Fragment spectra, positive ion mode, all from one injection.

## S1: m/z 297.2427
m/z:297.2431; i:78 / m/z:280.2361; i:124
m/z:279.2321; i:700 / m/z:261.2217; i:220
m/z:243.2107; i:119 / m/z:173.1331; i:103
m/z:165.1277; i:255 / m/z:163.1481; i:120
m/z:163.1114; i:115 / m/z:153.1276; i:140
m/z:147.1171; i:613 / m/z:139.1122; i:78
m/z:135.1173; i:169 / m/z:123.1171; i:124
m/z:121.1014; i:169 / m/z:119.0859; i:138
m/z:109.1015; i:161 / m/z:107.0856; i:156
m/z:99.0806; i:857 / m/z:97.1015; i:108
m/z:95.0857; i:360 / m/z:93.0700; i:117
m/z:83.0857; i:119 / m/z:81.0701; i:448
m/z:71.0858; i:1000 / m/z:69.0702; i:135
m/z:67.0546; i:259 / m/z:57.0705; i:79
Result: Main product ions: 279.2321 C18H31O2+, 147.1171 C11H15+, 99.0806 C6H11O+, 95.0857 C7H11+, 81.0701 C6H9+, 71.0858 C5H11+. The ion is C18H33O3+. Retention 4.9 min.

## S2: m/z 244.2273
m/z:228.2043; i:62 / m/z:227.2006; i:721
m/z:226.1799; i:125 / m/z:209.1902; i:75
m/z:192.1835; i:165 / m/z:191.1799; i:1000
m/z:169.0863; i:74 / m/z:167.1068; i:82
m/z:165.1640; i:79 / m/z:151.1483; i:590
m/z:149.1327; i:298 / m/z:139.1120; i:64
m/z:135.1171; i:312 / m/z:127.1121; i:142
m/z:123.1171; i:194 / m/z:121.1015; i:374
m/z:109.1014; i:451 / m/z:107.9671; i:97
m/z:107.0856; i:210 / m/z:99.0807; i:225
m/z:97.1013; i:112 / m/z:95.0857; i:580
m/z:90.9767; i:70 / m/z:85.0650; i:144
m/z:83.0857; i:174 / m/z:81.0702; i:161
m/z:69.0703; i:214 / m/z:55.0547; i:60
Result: Assigned ions: 227.2006 C14H27O2+, 191.1799 C14H23+, 151.1483 C11H19+. The ion is C14H30NO2+. Retention 4.9 min.

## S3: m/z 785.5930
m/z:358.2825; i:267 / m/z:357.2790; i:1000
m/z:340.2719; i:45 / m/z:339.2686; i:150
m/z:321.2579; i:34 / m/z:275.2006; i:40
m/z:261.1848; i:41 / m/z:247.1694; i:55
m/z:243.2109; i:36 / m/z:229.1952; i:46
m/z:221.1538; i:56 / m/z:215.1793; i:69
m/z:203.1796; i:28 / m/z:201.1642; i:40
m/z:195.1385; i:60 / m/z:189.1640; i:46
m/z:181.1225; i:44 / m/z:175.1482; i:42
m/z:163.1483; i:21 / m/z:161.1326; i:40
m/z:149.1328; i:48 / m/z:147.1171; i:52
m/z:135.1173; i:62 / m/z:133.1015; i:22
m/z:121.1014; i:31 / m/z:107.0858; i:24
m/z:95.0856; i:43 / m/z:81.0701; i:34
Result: Fragment formulas: 357.2790 C24H37O2+, 339.2686 C24H35O+, 215.1793 C16H23+. The ion is C48H81O8+. Retention 5.0 min.
Ranked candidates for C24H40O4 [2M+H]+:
- 30% Deoxycholic acid, CC(CCC(=O)O)C1CCC2C3CCC4CC(O)CCC4(C)C3CC(O)C12C
- 13% ChenoDeoxyCholic acid, CC(CCC(=O)O)C1CCC2C3C(O)CC4CC(O)CCC4(C)C3CCC12C
- 5% Hyodeoxycholic acid, CC(CCC(=O)O)C1CCC2C3CC(O)C4CC(O)CCC4(C)C3CCC12C
- 4% CC(CCC(=O)O)C1CCC2C3CCC4CC(O)CCC4(C)C3C(O)CC12C
- 3% 1beta,3alpha-Dihydroxy-5beta-cholan-24-oic Acid, CC(CCC(=O)O)C1CCC2C3CCC4CC(O)CC(O)C4(C)C3CCC12C
- 45% not listed

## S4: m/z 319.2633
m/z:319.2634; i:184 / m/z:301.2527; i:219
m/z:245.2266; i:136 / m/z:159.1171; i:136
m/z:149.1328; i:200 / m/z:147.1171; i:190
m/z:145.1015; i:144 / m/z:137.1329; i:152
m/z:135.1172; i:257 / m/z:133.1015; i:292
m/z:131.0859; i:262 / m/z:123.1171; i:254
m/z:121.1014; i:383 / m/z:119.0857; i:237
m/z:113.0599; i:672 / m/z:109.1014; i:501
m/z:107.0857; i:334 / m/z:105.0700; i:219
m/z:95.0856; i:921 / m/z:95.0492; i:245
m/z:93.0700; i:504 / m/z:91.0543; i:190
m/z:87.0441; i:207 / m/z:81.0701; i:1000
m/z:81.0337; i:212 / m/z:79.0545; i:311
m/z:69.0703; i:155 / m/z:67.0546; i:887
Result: The ion is C21H35O2+. Retention 5.0 min.

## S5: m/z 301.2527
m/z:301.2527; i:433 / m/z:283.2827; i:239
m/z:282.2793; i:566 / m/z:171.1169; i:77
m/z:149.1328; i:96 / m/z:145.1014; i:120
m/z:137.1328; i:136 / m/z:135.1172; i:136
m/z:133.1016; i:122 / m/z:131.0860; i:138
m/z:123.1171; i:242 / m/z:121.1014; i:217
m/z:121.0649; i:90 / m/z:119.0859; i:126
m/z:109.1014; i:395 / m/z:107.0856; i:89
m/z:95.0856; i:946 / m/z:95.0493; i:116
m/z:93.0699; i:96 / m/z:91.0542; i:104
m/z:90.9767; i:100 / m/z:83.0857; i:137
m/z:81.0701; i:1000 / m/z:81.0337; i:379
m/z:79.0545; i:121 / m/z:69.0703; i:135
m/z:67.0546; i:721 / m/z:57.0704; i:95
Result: Ion formula probably C21H33O+. Co-elutes with S4, which gives this ion as a fragment: possibly formed in the source. Retention 5.0 min.

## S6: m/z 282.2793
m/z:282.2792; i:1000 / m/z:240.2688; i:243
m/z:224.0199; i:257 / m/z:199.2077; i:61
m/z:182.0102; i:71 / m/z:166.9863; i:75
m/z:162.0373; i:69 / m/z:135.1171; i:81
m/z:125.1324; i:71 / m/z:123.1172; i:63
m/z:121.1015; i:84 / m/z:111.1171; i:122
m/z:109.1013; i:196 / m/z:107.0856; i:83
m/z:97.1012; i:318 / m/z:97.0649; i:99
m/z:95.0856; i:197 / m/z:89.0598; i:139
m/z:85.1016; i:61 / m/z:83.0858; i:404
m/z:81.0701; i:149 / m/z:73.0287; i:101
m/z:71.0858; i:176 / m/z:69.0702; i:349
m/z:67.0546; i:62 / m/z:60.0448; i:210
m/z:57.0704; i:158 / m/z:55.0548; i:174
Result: The ion is C18H36NO+. Retention 5.0 min.

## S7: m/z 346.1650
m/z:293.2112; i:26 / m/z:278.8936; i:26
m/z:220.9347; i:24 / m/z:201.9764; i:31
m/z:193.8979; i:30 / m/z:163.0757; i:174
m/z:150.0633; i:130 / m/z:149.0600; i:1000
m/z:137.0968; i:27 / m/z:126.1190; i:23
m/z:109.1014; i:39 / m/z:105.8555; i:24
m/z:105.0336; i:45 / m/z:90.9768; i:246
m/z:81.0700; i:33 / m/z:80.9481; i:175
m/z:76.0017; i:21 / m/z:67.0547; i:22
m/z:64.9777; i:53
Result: Ion C19H24NO5+, likely [M+NH4]+ of C19H20O5; structure open. Retention 5.1 min.
Ranked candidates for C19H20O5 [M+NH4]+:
- 29% 3-(2-benzoyloxyethoxy)propyl benzoate, O=C(OCCCOCCOC(=O)c1ccccc1)c1ccccc1
- 20% 2-(2-benzoyloxypropoxy)ethyl benzoate, CC(COCCOC(=O)c1ccccc1)OC(=O)c1ccccc1
- 6% 2-(1-benzoyloxypropan-2-yloxy)ethyl benzoate, CC(COC(=O)c1ccccc1)OCCOC(=O)c1ccccc1
- 45% not listed

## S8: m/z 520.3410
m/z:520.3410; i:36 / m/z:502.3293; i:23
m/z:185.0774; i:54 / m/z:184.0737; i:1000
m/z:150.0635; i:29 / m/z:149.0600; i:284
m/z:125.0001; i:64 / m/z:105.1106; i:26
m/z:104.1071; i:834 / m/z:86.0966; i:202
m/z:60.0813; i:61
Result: [M+H]+ of LPC 18:2, C26H50NO7P (rule-based lipid annotation). Retention 5.1 min.

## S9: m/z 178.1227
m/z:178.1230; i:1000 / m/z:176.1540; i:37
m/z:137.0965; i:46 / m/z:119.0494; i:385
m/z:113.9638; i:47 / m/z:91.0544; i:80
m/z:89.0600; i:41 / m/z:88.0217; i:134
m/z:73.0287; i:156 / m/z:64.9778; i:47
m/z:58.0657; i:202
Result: The ion is C11H16NO+. Retention 5.1 min.
Ranked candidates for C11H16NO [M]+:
- 26% trimethyl(phenacyl)azanium, C[N+](C)(C)CC(=O)c1ccccc1
- 20% (2-formylphenyl)methyl-trimethylazanium, C[N+](C)(C)Cc1ccccc1C=O
- 13% (3-formylphenyl)methyl-trimethylazanium, C[N+](C)(C)Cc1cccc(C=O)c1
- 12% [(E)-2-(4-hydroxyphenyl)ethenyl]-trimethylazanium, C[N+](C)(C)C=Cc1ccc(O)cc1
- 5% (4-formylphenyl)methyl-trimethylazanium, C[N+](C)(C)Cc1ccc(C=O)cc1
- 24% not listed

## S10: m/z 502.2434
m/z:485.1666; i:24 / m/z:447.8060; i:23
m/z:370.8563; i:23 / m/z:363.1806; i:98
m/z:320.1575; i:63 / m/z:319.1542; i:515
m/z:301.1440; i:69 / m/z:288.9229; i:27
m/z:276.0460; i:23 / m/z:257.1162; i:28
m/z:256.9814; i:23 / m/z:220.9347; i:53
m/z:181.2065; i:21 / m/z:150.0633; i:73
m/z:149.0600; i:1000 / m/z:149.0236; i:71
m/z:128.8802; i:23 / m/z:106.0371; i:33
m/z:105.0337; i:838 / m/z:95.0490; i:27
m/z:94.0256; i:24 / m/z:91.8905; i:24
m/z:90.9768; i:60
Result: Fragments: 363.1806 C20H27O6+, 319.1542 C18H23O5+, 301.1440 C18H21O4+, 149.0600 C9H9O2+, 149.0236 C8H5O3+, 105.0337 C7H5O+. Ion C27H36NO8+, likely [M+NH4]+ of C27H32O8; structure open. Retention 5.2 min.
Ranked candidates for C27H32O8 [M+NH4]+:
- 17% O=C(CCCCCCCC(=O)OCCOC(=O)c1ccccc1)OCCOC(=O)c1ccccc1 (in silico)
- 83% not listed

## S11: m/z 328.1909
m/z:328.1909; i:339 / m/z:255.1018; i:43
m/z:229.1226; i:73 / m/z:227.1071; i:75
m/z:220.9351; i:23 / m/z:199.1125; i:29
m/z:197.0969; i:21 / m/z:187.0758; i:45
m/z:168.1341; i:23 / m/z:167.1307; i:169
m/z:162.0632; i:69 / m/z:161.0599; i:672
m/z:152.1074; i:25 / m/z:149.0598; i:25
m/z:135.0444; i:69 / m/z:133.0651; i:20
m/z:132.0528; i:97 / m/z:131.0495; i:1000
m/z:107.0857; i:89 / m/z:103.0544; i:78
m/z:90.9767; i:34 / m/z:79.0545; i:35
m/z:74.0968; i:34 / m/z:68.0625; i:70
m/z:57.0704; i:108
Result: The ion is C20H26NO3+. Likely class: Benzodioxoles. Retention 5.2 min.

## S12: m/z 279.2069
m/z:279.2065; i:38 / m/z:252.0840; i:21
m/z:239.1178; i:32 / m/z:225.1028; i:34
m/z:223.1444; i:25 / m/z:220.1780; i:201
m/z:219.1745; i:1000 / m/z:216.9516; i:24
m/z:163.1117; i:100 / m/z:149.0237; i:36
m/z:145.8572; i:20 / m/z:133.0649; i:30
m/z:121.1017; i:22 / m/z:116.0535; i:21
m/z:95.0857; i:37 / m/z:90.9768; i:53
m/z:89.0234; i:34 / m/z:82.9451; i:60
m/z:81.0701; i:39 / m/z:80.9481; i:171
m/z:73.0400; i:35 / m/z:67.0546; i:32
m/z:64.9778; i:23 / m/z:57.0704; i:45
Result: Ion C16H27N2O2+, likely [M+H]+ of C16H26N2O2; structure open. Retention 5.2 min.
Ranked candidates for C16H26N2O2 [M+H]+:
- 30% (3,5-ditert-butyl-4-hydroxyphenyl)methylurea, CC(C)(C)c1cc(CNC(N)=O)cc(C(C)(C)C)c1O
- 9% CN(Cc1cc(C(C)(C)C)c(O)c(C(C)(C)C)c1)N=O (in silico)
- 61% not listed

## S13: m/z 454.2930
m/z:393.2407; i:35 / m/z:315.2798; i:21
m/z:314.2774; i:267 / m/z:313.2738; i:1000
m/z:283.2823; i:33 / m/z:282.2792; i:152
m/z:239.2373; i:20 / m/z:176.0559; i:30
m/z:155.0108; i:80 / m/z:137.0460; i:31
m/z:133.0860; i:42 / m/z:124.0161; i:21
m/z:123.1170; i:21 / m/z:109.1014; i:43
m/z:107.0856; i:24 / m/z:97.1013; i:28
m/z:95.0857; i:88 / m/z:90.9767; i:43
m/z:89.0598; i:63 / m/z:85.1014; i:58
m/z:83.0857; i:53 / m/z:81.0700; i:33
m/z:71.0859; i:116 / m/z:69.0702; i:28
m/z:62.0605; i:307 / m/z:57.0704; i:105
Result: Fragment formulas: 313.2738 C19H37O3+, 282.2792 C18H36NO+, 62.0605 C2H8NO+. Level 3: LPE 16:0 | C21H44NO7P | [M+H]+. The spectrum gives chain length, not branching or attachment site. Retention 5.3 min.

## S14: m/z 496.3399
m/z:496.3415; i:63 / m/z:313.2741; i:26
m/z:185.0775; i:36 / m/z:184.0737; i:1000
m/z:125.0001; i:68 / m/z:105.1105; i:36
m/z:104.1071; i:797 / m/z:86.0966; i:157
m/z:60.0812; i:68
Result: Fragment formulas: 184.0737 C5H15NO4P+, 125.0001 C2H6O4P+, 104.1071 C5H14NO+, 86.0966 C5H12N+, 60.0812 C3H10N+. [M+H]+ of LPC 16:0, C24H50NO7P (rule-based lipid annotation). The spectrum gives chain length, not branching or attachment site. Retention 5.3 min.

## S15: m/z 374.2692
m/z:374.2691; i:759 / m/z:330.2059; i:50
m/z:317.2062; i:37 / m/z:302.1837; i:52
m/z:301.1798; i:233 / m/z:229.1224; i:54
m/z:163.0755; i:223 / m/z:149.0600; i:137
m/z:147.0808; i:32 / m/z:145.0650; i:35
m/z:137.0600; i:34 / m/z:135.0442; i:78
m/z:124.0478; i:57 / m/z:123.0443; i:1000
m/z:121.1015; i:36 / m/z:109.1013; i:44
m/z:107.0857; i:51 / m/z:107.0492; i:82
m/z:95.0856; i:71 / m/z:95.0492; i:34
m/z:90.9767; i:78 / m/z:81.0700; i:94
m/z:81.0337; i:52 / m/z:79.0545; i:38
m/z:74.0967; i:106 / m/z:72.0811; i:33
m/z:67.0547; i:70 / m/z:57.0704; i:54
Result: Ion C23H36NO3+, likely [M+H]+ of C23H35NO3; structure open. Likely class: Phenols. Retention 5.3 min.
Ranked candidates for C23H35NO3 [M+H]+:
- 20% CC(C)CNC(=O)C=CC=CCCCCCCCCc1ccc(O)c(O)c1 (in silico)
- 80% not listed

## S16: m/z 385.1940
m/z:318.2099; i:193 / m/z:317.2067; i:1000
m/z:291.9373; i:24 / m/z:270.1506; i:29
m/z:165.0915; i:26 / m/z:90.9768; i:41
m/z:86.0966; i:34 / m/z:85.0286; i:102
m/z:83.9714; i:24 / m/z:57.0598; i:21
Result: No annotation. Retention 5.4 min.

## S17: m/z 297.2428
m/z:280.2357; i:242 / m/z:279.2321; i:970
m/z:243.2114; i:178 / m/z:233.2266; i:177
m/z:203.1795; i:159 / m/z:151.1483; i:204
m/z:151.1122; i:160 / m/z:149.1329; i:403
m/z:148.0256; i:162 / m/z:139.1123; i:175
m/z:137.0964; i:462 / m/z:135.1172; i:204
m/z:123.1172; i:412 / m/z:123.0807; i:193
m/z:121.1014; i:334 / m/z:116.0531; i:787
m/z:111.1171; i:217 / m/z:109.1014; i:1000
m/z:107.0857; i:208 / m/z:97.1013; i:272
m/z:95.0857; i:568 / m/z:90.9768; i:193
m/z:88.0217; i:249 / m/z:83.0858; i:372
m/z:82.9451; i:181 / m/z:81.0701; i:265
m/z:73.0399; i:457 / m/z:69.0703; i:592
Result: Peaks explained: 279.2321 C18H31O2+, 109.1014 C8H13+. The ion is C18H33O3+. Retention 5.4 min.

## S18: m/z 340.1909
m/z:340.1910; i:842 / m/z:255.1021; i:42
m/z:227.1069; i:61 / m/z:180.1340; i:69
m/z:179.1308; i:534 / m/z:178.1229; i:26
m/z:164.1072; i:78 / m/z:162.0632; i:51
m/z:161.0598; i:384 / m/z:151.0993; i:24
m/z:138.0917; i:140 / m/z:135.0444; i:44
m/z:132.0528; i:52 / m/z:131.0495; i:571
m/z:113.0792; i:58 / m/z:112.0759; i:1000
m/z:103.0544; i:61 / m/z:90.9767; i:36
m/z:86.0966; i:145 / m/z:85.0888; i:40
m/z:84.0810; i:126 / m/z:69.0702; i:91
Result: Assigned ions: 161.0598 C10H9O2+, 131.0495 C9H7O+, 112.0759 C6H10NO+. The ion is C21H26NO3+. Retention 5.4 min.

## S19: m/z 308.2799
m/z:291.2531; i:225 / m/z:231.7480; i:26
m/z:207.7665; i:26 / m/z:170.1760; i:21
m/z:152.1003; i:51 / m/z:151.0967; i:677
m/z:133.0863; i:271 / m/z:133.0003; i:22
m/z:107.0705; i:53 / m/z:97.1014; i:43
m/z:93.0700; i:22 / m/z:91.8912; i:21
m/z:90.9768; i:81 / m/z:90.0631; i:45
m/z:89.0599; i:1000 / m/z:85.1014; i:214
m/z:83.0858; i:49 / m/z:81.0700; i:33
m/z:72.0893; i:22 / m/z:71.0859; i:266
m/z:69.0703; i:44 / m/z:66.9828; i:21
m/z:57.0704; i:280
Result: Assigned ions: 291.2531 C16H35O4+, 151.0967 C6H15O4+, 71.0859 C5H11+, 57.0704 C4H9+. Ion C16H38NO4+, likely [M+NH4]+ of C16H34O4; structure open. Likely class: Organooxygen compounds. Retention 5.4 min.
Ranked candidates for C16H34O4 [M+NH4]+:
- 49% 2-[2-(2-decoxyethoxy)ethoxy]ethanol, CCCCCCCCCCOCCOCCOCCO
- 14% 2-[2-[2-(8-methylnonoxy)ethoxy]ethoxy]ethanol, CC(C)CCCCCCCOCCOCCOCCO
- 6% 2-[2-[2-(3-methylnonoxy)ethoxy]ethoxy]ethanol, CCCCCCC(C)CCOCCOCCOCCO
- 4% 2-[2-[2-(7-methylnonoxy)ethoxy]ethoxy]ethanol, CCC(C)CCCCCCOCCOCCOCCO
- 27% not listed

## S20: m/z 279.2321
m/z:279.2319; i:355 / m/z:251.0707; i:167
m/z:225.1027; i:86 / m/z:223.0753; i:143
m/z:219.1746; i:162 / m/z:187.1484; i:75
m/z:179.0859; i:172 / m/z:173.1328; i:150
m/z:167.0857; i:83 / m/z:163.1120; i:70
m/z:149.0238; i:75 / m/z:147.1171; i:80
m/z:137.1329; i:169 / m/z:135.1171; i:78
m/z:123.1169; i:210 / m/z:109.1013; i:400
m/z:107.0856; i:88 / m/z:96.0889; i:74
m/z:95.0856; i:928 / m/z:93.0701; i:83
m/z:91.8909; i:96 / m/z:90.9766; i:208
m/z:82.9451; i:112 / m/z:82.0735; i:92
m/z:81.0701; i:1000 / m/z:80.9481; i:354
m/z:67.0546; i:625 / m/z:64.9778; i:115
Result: The ion is C18H31O2+. Likely class: Fatty Acyls. Retention 5.5 min.

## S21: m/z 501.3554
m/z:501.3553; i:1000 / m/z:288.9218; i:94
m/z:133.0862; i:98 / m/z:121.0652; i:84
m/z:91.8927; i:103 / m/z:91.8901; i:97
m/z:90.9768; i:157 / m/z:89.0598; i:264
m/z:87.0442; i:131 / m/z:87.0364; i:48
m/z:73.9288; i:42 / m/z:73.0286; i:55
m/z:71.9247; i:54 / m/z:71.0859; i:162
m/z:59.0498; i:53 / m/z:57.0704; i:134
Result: Ion C29H50NaO5+, likely [M+Na]+ of C29H50O5; structure open. Another ion of the same compound would help confirm this. Retention 5.5 min.

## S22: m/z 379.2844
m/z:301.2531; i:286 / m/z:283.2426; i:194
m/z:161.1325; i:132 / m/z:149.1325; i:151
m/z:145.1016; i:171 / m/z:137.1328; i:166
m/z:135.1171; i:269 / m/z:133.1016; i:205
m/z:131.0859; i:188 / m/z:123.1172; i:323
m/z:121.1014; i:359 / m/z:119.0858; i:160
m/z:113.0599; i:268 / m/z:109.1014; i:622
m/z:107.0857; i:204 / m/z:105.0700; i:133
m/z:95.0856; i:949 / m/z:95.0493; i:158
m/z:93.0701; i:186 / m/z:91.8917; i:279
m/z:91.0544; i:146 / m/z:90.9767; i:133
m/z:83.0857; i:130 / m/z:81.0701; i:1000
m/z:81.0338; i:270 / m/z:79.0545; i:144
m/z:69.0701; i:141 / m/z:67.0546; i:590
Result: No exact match. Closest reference: MG 18:3 ([M+H]+ 353.2686), shifted by +26.0157 (+C2H2). That gives C23H38O4 ([M+H]+). The scaffold is a hypothesis. Retention 5.5 min.

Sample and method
Sample origin: Homo sapiens
Mass spectrometer: Q Exactive
Study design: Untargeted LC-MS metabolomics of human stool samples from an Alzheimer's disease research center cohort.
Material: stool
Study: U19 Stanford ADRC Samples
Tags: metabolomics, stool samples
MassIVE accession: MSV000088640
